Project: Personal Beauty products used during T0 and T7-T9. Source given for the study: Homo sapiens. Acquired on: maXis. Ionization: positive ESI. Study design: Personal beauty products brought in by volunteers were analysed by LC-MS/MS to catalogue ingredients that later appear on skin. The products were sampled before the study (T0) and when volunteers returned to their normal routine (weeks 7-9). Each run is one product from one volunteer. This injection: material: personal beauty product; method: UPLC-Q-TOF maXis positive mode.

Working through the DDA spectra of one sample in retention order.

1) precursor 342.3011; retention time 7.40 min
157.1860:6 163.1129:6[C11H15O+] 170.1542:100[C10H20NO+] 171.1528:16 172.7939:6 188.1654:47[C10H22NO2+] 188.2039:7 189.1682:6 198.1855:9[C12H24NO+] 216.1954:10[C12H26NO2+] 226.2187:12 240.2322:16[C15H30NO+] 244.2261:9[C14H30NO2+] 325.2677:7
The ion is C20H40NO3+.

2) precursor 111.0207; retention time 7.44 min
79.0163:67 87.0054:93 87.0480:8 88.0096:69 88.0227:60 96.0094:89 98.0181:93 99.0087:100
No annotation.

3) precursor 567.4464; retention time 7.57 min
89.0594:39[C4H9O2+] 117.0928:11 133.0862:61[C6H13O3+] 177.1110:19[C8H17O4+] 197.2242:11 221.1381:14[C10H21O5+] 222.1421:8 241.2517:8[C16H33O+] 285.2794:37[C18H37O2+] 327.1981:9[C14H31O8+] 329.3029:13[C20H41O3+] 371.2269:24[C16H35O9+] 372.2262:7 567.4460:100[precursor]
C30H63O9+; most likely C30H62O9 as [M+H]+. No structure assigned. Likely class: Organooxygen compounds.
Candidates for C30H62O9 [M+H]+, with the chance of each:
CCCCCCCCCCCCCCOCCOCCOCCOCCOCCOCCOCCOCCO (49%)
not listed (51%)

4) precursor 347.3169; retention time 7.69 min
83.0823:5 85.1017:6[C6H13+] 89.0599:51 99.1152:5 107.0694:6[C4H11O3+] 111.1185:6 113.1310:4[C8H17+] 127.1469:4[C9H19+] 133.0858:46 141.1644:4 151.0976:100[C6H15O4+] 152.1007:7 285.2801:7[C18H37O2+] 347.3150:41[precursor]
The ion is C20H43O4+.

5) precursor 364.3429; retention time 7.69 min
89.0593:18 99.1186:4 107.0723:11 133.0851:31 151.0970:67[C6H15O4+] 152.1021:7 189.0449:4 241.2486:3 285.2769:7[C18H37O2+] 303.2889:5[C18H39O3+] 325.2701:5 347.3165:100[C20H43O4+] 348.3193:41 349.3208:7
C20H46NO4+; most likely C20H42O4 as [M+NH4]+. No structure assigned.
Candidates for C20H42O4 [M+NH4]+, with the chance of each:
2-[2-(2-tetradecoxyethoxy)ethoxy]ethanol, CCCCCCCCCCCCCCOCCOCCOCCO (47%)
not listed (53%)

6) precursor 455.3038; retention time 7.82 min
89.0597:11[C4H9O2+] 89.0909:1 107.0681:3 108.0739:2 113.1325:2 133.0852:12[C6H13O3+] 151.0964:44[C6H15O4+] 152.1002:2 225.2584:2 288.8951:2 313.3122:5[C20H41O2+] 375.3474:100[C22H47O4+] 376.3494:34 377.3535:4
C22H47O7S+; most likely C22H46O7S as [M+H]+. No structure assigned.
Candidates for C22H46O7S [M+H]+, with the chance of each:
2-[2-(2-hexadecoxyethoxy)ethoxy]ethyl hydrogen sulfate, CCCCCCCCCCCCCCCCOCCOCCOCCOS(=O)(=O)O (46%)
not listed (54%)

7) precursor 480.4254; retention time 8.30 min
89.0600:9 117.0921:2 133.0860:15 151.0939:2 177.1127:8 195.1229:2 221.1417:2 239.1486:11[C10H23O6+] 240.1517:4 313.3106:3 463.4012:100[C26H55O6+] 464.4034:30 465.4061:7 480.4270:16[precursor]
C26H58NO6+; most likely C26H54O6 as [M+NH4]+. No structure assigned.
Candidates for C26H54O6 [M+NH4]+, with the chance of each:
2-[2-[2-[2-(2-hexadecoxyethoxy)ethoxy]ethoxy]ethoxy]ethanol, CCCCCCCCCCCCCCCCOCCOCCOCCOCCOCCO (46%)
not listed (54%)

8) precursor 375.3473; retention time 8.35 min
85.1017:10[C6H13+] 89.0591:43 97.1000:6[C7H13+] 107.0694:8[C4H11O3+] 125.1337:8 127.1492:12[C9H19+] 133.0866:30 134.0901:13 141.1618:5 151.0970:100[C6H15O4+] 152.1027:5 155.1789:7[C11H23+] 225.2569:5 375.3458:33[precursor]
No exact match. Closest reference: Triethylene Glycol Monododecyl Ether, CCCCCCCCCCCCOCCOCCOCCO ([M+H]+ 319.2843), shifted by +56.0626 (+C4H8). That gives C22H46O4 ([M+H]+). Treat the relationship as a lead only.

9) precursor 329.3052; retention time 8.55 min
81.0683:19 85.1031:19 95.0861:42[C7H11+] 97.0997:23[C7H13+] 111.1157:14[C8H15+] 113.1336:14[C8H17+] 123.1165:13[C9H15+] 137.1284:16 267.2676:100[C18H35O+] 267.3300:16 268.2715:25 269.2153:13 311.2925:18[C20H39O2+] 312.2990:15
The ion is C20H41O3+.
Candidates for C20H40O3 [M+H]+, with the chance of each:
Glycol stearate, CCCCCCCCCCCCCCCCCC(=O)OCCO (23%)
2-hydroxybutyl hexadecanoate, CCCCCCCCCCCCCCCC(=O)OCC(O)CC (8%)
2-hydroxypropyl heptadecanoate, CCCCCCCCCCCCCCCCC(=O)OCC(C)O (5%)
not listed (64%)
